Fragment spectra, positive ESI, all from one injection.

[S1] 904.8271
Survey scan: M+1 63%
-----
605.5497=999 = C39H73O4+
603.5346=521 = C39H71O4+
606.5554=426
604.5353=214
904.8265=205 = C57H110NO6+ (precursor)
577.5187=186 = C37H69O4+
631.5674=168 = C41H75O4+
578.5248=85
632.5665=81
607.5616=69
-----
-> [M+NH4]+ of TG 54:2, C57H106O6 (rule-based lipid annotation). It comes off at 9.5 min. Collision energy 20.

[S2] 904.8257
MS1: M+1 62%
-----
605.5447=999
603.5316=525 = C39H71O4+
606.5500=418
604.5343=216
904.8258=187 = C57H110NO6+ (precursor)
607.5514=88
265.2523=61 = C18H33O+
631.5618=50
575.4990=48
577.5118=40
-----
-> [M+NH4]+ of TG 54:2, C57H106O6 (rule-based lipid annotation). It comes off at 9.6 min. Collision energy 20.

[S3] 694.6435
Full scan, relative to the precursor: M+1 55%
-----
397.3808=999 = C29H49+
398.3808=287 = C28H48N+
161.1333=138 = C12H17+
147.1191=107
398.3991=103 = C25H52NO2+
135.1160=86 = C10H15+
243.2152=84
175.1521=58
299.2721=47 = C22H35+
215.1792=45 = C16H23+
-----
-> The ion is C47H84NO2+. Likely class: Steroids and steroid derivatives. It comes off at 9.6 min. Collision energy 20.

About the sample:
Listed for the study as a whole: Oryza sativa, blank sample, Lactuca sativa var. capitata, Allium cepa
Mass spectrometer: Waters Xevo G2 Q-Tof
This injection: tissue: pericarp; organism: Persea americana
Data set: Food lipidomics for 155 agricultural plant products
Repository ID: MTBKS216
